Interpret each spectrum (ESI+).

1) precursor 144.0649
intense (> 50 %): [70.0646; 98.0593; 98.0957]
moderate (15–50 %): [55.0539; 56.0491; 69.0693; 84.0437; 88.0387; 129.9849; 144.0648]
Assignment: Ion formula C6H10NO3+; adduct and structure open. RT = 0.3 min.
Annotated peaks: 55.0539 C4H7+ (C2H3NO3 lost); 56.0491 C3H6N+ (C3H4O3 lost); 69.0693 C5H9+ (CHNO3 lost); 70.0646 C4H8N+ (C2H2O3 lost); 84.0437 C4H6NO+ (C2H4O2 lost); 88.0387 C3H6NO2+ (C3H4O lost); 98.0593 C5H8NO+ (CH2O2 lost); 144.0648 C6H10NO3+ (precursor)

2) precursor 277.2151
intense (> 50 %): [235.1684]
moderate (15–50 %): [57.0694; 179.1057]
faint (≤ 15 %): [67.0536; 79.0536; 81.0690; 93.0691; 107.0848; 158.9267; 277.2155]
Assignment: Ion formula C18H29O2+; adduct and structure open. RT = 0.7 min.
Annotated peaks: 57.0694 C4H9+; 67.0536 C5H7+; 79.0536 C6H7+ (C12H22O2 lost); 81.0690 C6H9+ (C12H20O2 lost); 93.0691 C7H9+ (C11H20O2 lost); 107.0848 C8H11+ (C10H18O2 lost); 179.1057 C11H15O2+ (C7H14 lost); 235.1684 C15H23O2+ (C3H6 lost); 277.2155 C18H29O2+ (precursor)

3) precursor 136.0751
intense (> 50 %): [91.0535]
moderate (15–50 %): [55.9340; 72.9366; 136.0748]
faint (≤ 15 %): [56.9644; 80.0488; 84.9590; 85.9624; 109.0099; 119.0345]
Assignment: Ion formula C8H10NO+; adduct and structure open. This ion alone may not settle the call. RT = 0.4 min.
Annotated peaks: 80.0488 C5H6N+ (C3H4O lost); 91.0535 C7H7+ (CH3NO lost); 136.0748 C8H10NO+ (precursor)

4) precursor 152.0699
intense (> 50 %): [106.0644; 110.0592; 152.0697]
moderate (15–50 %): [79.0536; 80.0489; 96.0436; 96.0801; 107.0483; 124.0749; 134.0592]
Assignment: Ion formula C8H10NO2+; adduct and structure open. RT = 0.3 min.
Ranked candidates for C8H11NO3 [M+H-H2O]+: 1-(2-hydroxyethyl)-5-(hydroxymethyl)pyrrole-2-carbaldehyde, O=Cc1ccc(CO)n1CCO (15%); none of these (85%)
Annotated peaks: 79.0536 C6H7+ (C2H3NO2 lost); 80.0489 C5H6N+ (C3H4O2 lost); 96.0436 C5H6NO+ (C3H4O lost); 96.0801 C6H10N+ (C2O2 lost); 106.0644 C7H8N+ (CH2O2 lost); 107.0483 C7H7O+ (CH3NO lost); 110.0592 C6H8NO+ (C2H2O lost); 124.0749 C7H10NO+ (CO lost); 134.0592 C8H8NO+ (H2O lost); 152.0697 C8H10NO2+ (precursor)

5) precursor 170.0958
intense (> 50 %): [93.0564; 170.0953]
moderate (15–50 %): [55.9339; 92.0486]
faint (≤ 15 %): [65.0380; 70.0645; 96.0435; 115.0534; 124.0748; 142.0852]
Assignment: Ion formula C12H12N+; adduct and structure open. RT = 0.7 min.
Annotated peaks: 65.0380 C5H5+ (C7H7N lost); 70.0645 C4H8N+ (C8H4 lost); 92.0486 C6H6N+ (C6H6 lost); 93.0564 C6H7N+•; 115.0534 C9H7+ (C3H5N lost); 170.0953 C12H12N+ (precursor)

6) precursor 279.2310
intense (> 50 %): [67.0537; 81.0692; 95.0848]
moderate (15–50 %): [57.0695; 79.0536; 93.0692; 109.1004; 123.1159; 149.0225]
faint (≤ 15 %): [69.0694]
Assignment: Ion formula C18H31O2+; adduct and structure open. RT = 0.4 min.
Annotated peaks: 57.0695 C4H9+; 67.0537 C5H7+; 69.0694 C5H9+; 79.0536 C6H7+; 81.0692 C6H9+ (C12H22O2 lost); 93.0692 C7H9+ (C11H22O2 lost); 95.0848 C7H11+ (C11H20O2 lost); 109.1004 C8H13+ (C10H18O2 lost); 123.1159 C9H15+ (C9H16O2 lost)

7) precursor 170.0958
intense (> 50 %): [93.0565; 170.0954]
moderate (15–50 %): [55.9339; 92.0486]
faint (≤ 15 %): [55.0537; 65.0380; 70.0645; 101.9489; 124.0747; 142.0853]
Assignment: Ion formula C12H12N+; adduct and structure open. RT = 0.3 min.
Annotated peaks: 55.0537 C4H7+ (C8H5N lost); 65.0380 C5H5+ (C7H7N lost); 70.0645 C4H8N+ (C8H4 lost); 92.0486 C6H6N+ (C6H6 lost); 93.0565 C6H7N+•; 170.0954 C12H12N+ (precursor)

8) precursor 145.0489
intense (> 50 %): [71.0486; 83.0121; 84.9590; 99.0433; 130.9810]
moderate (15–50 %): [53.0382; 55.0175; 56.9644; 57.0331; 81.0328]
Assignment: Ion formula C6H9O4+; adduct and structure open. RT = 0.7 min.
Annotated peaks: 53.0382 C4H5+ (C2H4O4 lost); 55.0175 C3H3O+ (C3H6O3 lost); 57.0331 C3H5O+ (C3H4O3 lost); 71.0486 C4H7O+ (C2H2O3 lost); 81.0328 C5H5O+ (CH2O2 + H2O lost); 83.0121 C4H3O2+ (C2H6O2 lost); 99.0433 C5H7O2+ (CH2O2 lost)

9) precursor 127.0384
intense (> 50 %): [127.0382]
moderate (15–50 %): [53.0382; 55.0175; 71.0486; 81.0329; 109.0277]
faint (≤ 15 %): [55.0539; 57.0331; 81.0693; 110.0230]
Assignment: Ion formula C6H7O3+; adduct and structure open. RT = 0.8 min.
Annotated peaks: 53.0382 C4H5+ (C2H2O3 lost); 55.0175 C3H3O+ (C3H4O2 lost); 55.0539 C4H7+ (C2O3 lost); 57.0331 C3H5O+ (C3H2O2 lost); 71.0486 C4H7O+ (C2O2 lost); 81.0329 C5H5O+ (CH2O2 lost); 109.0277 C6H5O2+ (H2O lost); 127.0382 C6H7O3+ (precursor)

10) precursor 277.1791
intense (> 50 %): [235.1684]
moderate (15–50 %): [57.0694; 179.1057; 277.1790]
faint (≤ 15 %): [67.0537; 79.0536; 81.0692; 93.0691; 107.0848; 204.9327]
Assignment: Ion formula C17H25O3+; adduct and structure open. RT = 0.5 min.
Annotated peaks: 57.0694 C4H9+; 67.0537 C5H7+; 79.0536 C6H7+ (C11H18O3 lost); 81.0692 C6H9+ (C11H16O3 lost); 93.0691 C7H9+ (C10H16O3 lost); 107.0848 C8H11+ (C9H14O3 lost); 179.1057 C11H15O2+ (C6H10O lost); 235.1684 C15H23O2+ (C2H2O lost); 277.1790 C17H25O3+ (precursor)

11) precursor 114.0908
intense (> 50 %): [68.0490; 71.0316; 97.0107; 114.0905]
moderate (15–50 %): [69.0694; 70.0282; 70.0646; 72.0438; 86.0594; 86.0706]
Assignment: Ion formula C6H12NO+; adduct and structure open. May be an in-source fragment. RT = 0.6 min.
Annotated peaks: 68.0490 C4H6N+ (C2H6O lost); 69.0694 C5H9+ (CH3NO lost); 70.0282 C3H4NO+ (C3H8 lost); 70.0646 C4H8N+ (C2H4O lost); 72.0438 C3H6NO+ (C3H6 lost); 86.0594 C4H8NO+ (C2H4 lost); 114.0905 C6H12NO+ (precursor)

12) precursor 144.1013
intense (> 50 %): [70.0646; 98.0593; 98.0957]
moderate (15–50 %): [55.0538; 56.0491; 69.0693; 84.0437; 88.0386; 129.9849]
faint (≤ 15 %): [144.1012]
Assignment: Ion formula C7H14NO2+; adduct and structure open. RT = 0.5 min.
Annotated peaks: 55.0538 C4H7+ (C3H7NO2 lost); 56.0491 C3H6N+ (C4H8O2 lost); 69.0693 C5H9+ (C2H5NO2 lost); 70.0646 C4H8N+ (C3H6O2 lost); 84.0437 C4H6NO+ (C3H8O lost); 88.0386 C3H6NO2+ (C4H8 lost); 98.0593 C5H8NO+ (C2H6O lost); 98.0957 C6H12N+ (CH2O2 lost); 144.1012 C7H14NO2+ (precursor)

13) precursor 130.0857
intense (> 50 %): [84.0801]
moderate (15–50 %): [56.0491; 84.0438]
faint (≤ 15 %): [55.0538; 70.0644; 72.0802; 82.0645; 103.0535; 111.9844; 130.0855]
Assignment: Ion formula C6H12NO2+; adduct and structure open. RT = 0.6 min.
Annotated peaks: 55.0538 C4H7+ (C2H5NO2 lost); 56.0491 C3H6N+ (C3H6O2 lost); 72.0802 C4H10N+ (C2H2O2 lost); 84.0438 C4H6NO+ (C2H6O lost); 84.0801 C5H10N+ (CH2O2 lost); 130.0855 C6H12NO2+ (precursor)

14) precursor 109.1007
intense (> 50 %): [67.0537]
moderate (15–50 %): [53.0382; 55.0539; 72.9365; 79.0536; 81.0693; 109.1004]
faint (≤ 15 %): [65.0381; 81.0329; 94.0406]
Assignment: Ion formula C8H13+; adduct and structure open. RT = 0.2 min.
Annotated peaks: 53.0382 C4H5+ (C4H8 lost); 55.0539 C4H7+ (C4H6 lost); 65.0381 C5H5+ (C3H8 lost); 67.0537 C5H7+ (C3H6 lost); 79.0536 C6H7+ (C2H6 lost); 81.0693 C6H9+ (C2H4 lost); 109.1004 C8H13+ (precursor)

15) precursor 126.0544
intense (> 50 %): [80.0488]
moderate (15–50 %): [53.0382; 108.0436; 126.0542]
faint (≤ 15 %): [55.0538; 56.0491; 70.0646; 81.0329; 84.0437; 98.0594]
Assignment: Ion C6H8NO2+, likely [M+H]+ of C6H7NO2; structure open. RT = 0.6 min.
Ranked candidates for C6H7NO2 [M+H]+: 4-Aminocatechol, Nc1ccc(O)c(O)c1 (11%); 4-iminocyclohexa-1,5-diene-1,3-diol, N=C1C=CC(O)=CC1O (4%); 3-aminobenzene-1,2-diol, Nc1cccc(O)c1O (3%); none of these (82%)
Annotated peaks: 53.0382 C4H5+ (C2H3NO2 lost); 55.0538 C4H7+ (C2HNO2 lost); 56.0491 C3H6N+ (C3H2O2 lost); 70.0646 C4H8N+ (C2O2 lost); 80.0488 C5H6N+ (CH2O2 lost); 81.0329 C5H5O+ (CH3NO lost); 84.0437 C4H6NO+ (C2H2O lost); 98.0594 C5H8NO+ (CO lost); 108.0436 C6H6NO+ (H2O lost); 126.0542 C6H8NO2+ (precursor)

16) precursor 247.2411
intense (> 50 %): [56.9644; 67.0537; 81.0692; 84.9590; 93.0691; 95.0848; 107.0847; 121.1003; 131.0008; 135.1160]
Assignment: Ion formula C18H31+; adduct and structure open. May be an in-source fragment. RT = 0.3 min.
Annotated peaks: 67.0537 C5H7+ (C13H24 lost); 81.0692 C6H9+ (C12H22 lost); 93.0691 C7H9+ (C11H22 lost); 95.0848 C7H11+ (C11H20 lost); 107.0847 C8H11+ (C10H20 lost); 121.1003 C9H13+ (C9H18 lost); 135.1160 C10H15+ (C8H16 lost)

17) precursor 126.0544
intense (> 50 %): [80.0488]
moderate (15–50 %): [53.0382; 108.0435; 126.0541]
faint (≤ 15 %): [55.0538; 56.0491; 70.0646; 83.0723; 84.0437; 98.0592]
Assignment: Ion formula C6H8NO2+; adduct and structure open. RT = 0.2 min.
Annotated peaks: 53.0382 C4H5+ (C2H3NO2 lost); 55.0538 C4H7+ (C2HNO2 lost); 56.0491 C3H6N+ (C3H2O2 lost); 70.0646 C4H8N+ (C2O2 lost); 80.0488 C5H6N+ (CH2O2 lost); 84.0437 C4H6NO+ (C2H2O lost); 98.0592 C5H8NO+ (CO lost); 108.0435 C6H6NO+ (H2O lost); 126.0541 C6H8NO2+ (precursor)

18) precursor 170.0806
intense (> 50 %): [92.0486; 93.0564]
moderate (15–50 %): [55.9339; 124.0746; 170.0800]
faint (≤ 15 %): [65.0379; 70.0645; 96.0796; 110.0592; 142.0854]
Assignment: Ion C8H12NO3+, likely [M+H]+ of C8H11NO3; structure open. RT = 0.2 min.
Ranked candidates for C8H11NO3 [M+H]+: pyridoxine, Cc1ncc(CO)c(CO)c1O (12%); 2-hydroxy-1-[1-(2-hydroxyethyl)pyrrol-2-yl]ethanone, O=C(CO)c1cccn1CCO (6%); 7-(hydroxymethyl)-2,3-dihydro-1H-pyrrolizine-1,2-diol, OCc1ccn2c1C(O)C(O)C2 (4%); none of these (78%)
Annotated peaks: 65.0379 C5H5+ (C3H7NO3 lost); 70.0645 C4H8N+ (C4H4O3 lost); 92.0486 C6H6N+ (C2H6O3 lost); 93.0564 C6H7N+•; 96.0796 C6H10N+ (C2H2O3 lost); 110.0592 C6H8NO+ (C2H4O2 lost); 124.0746 C7H10NO+ (CH2O2 lost); 142.0854 C7H12NO2+ (CO lost); 170.0800 C8H12NO3+ (precursor)

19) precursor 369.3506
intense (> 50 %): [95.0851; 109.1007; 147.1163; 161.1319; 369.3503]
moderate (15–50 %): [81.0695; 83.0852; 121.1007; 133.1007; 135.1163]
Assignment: Ion formula C27H45+; adduct and structure open. RT = 0.6 min.
Ranked candidates: Cholestan-3-One, CC(C)CCCC(C)C1CCC2C3CCC4CC(=O)CCC4(C)C3CCC12C as [M+H-H2O]+ (18%); 5-beta-cholestan-3-beta,6-beta-diol, CC(C)CCCC(C)C1CCC2C3CC(O)C4CC(O)CCC4(C)C3CCC12C as [M+H-2H2O]+ (7%); 5beta-cholestane-3alpha,7alpha-diol, CC(C)CCCC(C)C1CCC2C3C(O)CC4CC(O)CCC4(C)C3CCC12C as [M+H-2H2O]+ (6%); 5alpha-Hydroxycholesterol, CC(C)CCCC(C)C1CCC2C3CCC4(O)CC(O)CCC4(C)C3CCC12C as [M+H-2H2O]+ (6%); CC(C)CCCC(C)C1CCC2C3CCC4CC(O)CC(O)C4(C)C3CCC12C as [M+H-2H2O]+ (5%); none of these (58%)
Annotated peaks: 81.0695 C6H9+; 83.0852 C6H11+; 95.0851 C7H11+; 109.1007 C8H13+; 121.1007 C9H13+; 133.1007 C10H13+; 135.1163 C10H15+; 147.1163 C11H15+; 161.1319 C12H17+; 369.3503 C27H45+ (precursor)

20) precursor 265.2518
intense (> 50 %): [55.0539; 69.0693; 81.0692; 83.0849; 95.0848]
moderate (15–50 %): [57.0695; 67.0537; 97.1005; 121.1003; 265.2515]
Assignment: [M+H-H2O]+ of FA 18:1, C18H34O2; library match, given at the level the spectrum supports. RT = 0.8 min.
Annotated peaks: 55.0539 C4H7+; 57.0695 C4H9+; 67.0537 C5H7+ (C13H26O lost); 69.0693 C5H9+ (C13H24O lost); 81.0692 C6H9+ (C12H24O lost); 83.0849 C6H11+ (C12H22O lost); 95.0848 C7H11+ (C11H22O lost); 97.1005 C7H13+ (C11H20O lost); 121.1003 C9H13+ (C9H20O lost); 265.2515 C18H33O+ (precursor)

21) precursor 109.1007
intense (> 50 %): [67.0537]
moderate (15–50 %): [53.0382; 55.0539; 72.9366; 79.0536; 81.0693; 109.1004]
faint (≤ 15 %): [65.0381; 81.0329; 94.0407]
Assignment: Ion formula C8H13+; adduct and structure open. RT = 0.6 min.
Annotated peaks: 53.0382 C4H5+ (C4H8 lost); 55.0539 C4H7+ (C4H6 lost); 65.0381 C5H5+ (C3H8 lost); 67.0537 C5H7+ (C3H6 lost); 79.0536 C6H7+ (C2H6 lost); 81.0693 C6H9+ (C2H4 lost); 109.1004 C8H13+ (precursor)

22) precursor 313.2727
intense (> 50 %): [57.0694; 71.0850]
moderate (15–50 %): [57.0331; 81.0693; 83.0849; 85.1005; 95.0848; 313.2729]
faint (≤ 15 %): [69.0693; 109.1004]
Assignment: Lipid MG 16:0 (C19H38O4, [M+H-H2O]+); chains and positions are not fixed. RT = 0.5 min.
Annotated peaks: 57.0331 C3H5O+; 57.0694 C4H9+; 69.0693 C5H9+; 71.0850 C5H11+; 81.0693 C6H9+; 83.0849 C6H11+; 85.1005 C6H13+; 95.0848 C7H11+; 109.1004 C8H13+; 313.2729 C19H37O3+ (precursor)

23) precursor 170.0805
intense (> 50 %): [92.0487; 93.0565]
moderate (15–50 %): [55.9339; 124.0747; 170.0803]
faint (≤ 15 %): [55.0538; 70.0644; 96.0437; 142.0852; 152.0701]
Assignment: Ion C8H12NO3+, likely [M+H]+ of C8H11NO3; structure open. RT = 0.8 min.
Ranked candidates for C8H11NO3 [M+H]+: pyridoxine, Cc1ncc(CO)c(CO)c1O (12%); 2-hydroxy-1-[1-(2-hydroxyethyl)pyrrol-2-yl]ethanone, O=C(CO)c1cccn1CCO (6%); 7-(hydroxymethyl)-2,3-dihydro-1H-pyrrolizine-1,2-diol, OCc1ccn2c1C(O)C(O)C2 (4%); none of these (78%)
Annotated peaks: 55.0538 C4H7+ (C4H5NO3 lost); 70.0644 C4H8N+ (C4H4O3 lost); 92.0487 C6H6N+ (C2H6O3 lost); 93.0565 C6H7N+•; 96.0437 C5H6NO+ (C3H6O2 lost); 124.0747 C7H10NO+ (CH2O2 lost); 142.0852 C7H12NO2+ (CO lost); 152.0701 C8H10NO2+ (H2O lost); 170.0803 C8H12NO3+ (precursor)

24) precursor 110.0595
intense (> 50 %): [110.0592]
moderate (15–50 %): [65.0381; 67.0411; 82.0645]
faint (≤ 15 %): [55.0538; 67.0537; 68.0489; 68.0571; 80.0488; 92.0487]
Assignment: Ion formula C6H8NO+; adduct and structure open. May be an in-source fragment. RT = 0.6 min.
Annotated peaks: 55.0538 C4H7+ (C2HNO lost); 65.0381 C5H5+ (CH3NO lost); 67.0537 C5H7+ (HNCO lost); 68.0489 C4H6N+ (C2H2O lost); 80.0488 C5H6N+ (CH2O lost); 82.0645 C5H8N+ (CO lost); 92.0487 C6H6N+ (H2O lost); 110.0592 C6H8NO+ (precursor)

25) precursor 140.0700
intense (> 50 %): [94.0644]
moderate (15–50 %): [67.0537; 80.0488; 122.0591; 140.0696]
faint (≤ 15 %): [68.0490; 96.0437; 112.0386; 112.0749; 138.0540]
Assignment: Ion formula C7H10NO2+; adduct and structure open. RT = 0.3 min.
Ranked candidates: deferiprone, Cc1c(O)c(=O)ccn1C as [M+H]+ (7%); 5-(hydroxymethyl)-1-methylpyrrole-2-carbaldehyde, Cn1c(C=O)ccc1CO as [M+H]+ (6%); 1,4-dimethylpyridin-1-ium-2,3-diol, Cc1cc[n+](C)c(O)c1O as [M+H]+ (3%); none of these (84%)
Annotated peaks: 67.0537 C5H7+ (C2H3NO2 lost); 68.0490 C4H6N+ (C3H4O2 lost); 80.0488 C5H6N+ (C2H4O2 lost); 94.0644 C6H8N+ (CH2O2 lost); 96.0437 C5H6NO+ (C2H4O lost); 112.0386 C5H6NO2+ (C2H4 lost); 112.0749 C6H10NO+ (CO lost); 122.0591 C7H8NO+ (H2O lost); 140.0696 C7H10NO2+ (precursor)

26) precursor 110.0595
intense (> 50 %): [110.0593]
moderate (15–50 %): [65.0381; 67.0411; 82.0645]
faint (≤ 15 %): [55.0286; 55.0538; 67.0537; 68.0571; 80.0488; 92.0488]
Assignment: Ion formula C6H8NO+; adduct and structure open. May be an in-source fragment. RT = 0.3 min.
Annotated peaks: 55.0538 C4H7+ (C2HNO lost); 65.0381 C5H5+ (CH3NO lost); 67.0537 C5H7+ (HNCO lost); 80.0488 C5H6N+ (CH2O lost); 82.0645 C5H8N+ (CO lost); 92.0488 C6H6N+ (H2O lost); 110.0593 C6H8NO+ (precursor)

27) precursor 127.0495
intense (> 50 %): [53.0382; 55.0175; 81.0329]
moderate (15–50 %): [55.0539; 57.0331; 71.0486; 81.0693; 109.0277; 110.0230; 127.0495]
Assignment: Ion formula C5H7N2O2+; adduct and structure open. RT = 0.7 min.
Annotated peaks: 53.0382 C4H5+ (CH2N2O2 lost); 55.0175 C3H3O+ (C2H4N2O lost); 55.0539 C4H7+ (CN2O2 lost); 57.0331 C3H5O+ (C2H2N2O lost); 71.0486 C4H7O+ (CN2O lost); 110.0230 C5H4NO2+ (NH3 lost); 127.0495 C5H7N2O2+ (precursor)

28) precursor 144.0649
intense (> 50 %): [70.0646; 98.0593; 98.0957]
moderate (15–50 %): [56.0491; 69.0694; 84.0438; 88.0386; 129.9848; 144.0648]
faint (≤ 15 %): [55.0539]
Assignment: Ion formula C6H10NO3+; adduct and structure open. RT = 0.7 min.
Annotated peaks: 55.0539 C4H7+ (C2H3NO3 lost); 56.0491 C3H6N+ (C3H4O3 lost); 69.0694 C5H9+ (CHNO3 lost); 70.0646 C4H8N+ (C2H2O3 lost); 84.0438 C4H6NO+ (C2H4O2 lost); 88.0386 C3H6NO2+ (C3H4O lost); 98.0593 C5H8NO+ (CH2O2 lost); 144.0648 C6H10NO3+ (precursor)

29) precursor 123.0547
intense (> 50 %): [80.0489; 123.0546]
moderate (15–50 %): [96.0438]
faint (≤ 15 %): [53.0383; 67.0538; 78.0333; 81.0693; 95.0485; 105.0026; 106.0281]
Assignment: [M+H]+ of Nicotinamide (C6H6N2O); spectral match. O=C(N)c1cccnc1. RT = 0.7 min.
Annotated peaks: 53.0383 C4H5+ (C2H2N2O lost); 78.0333 C5H4N+ (CH3NO lost); 80.0489 C5H6N+ (HNCO lost); 96.0438 C5H6NO+ (HCN lost); 106.0281 C6H4NO+ (NH3 lost); 123.0546 C6H7N2O+ (precursor)

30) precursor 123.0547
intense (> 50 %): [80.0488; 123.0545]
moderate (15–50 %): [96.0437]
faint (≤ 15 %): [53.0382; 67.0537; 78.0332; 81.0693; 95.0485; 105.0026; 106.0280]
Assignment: Level 2: Nicotinamide | C6H6N2O | [M+H]+ | NC(=O)c1cccnc1. RT = 0.3 min.
Annotated peaks: 53.0382 C4H5+ (C2H2N2O lost); 78.0332 C5H4N+ (CH3NO lost); 80.0488 C5H6N+ (HNCO lost); 96.0437 C5H6NO+ (HCN lost); 106.0280 C6H4NO+ (NH3 lost); 123.0545 C6H7N2O+ (precursor)

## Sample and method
Acquired on: Orbitrap Fusion Lumos
Sample: run type: blank; method: C18 HSS T3, positive mode
Dataset: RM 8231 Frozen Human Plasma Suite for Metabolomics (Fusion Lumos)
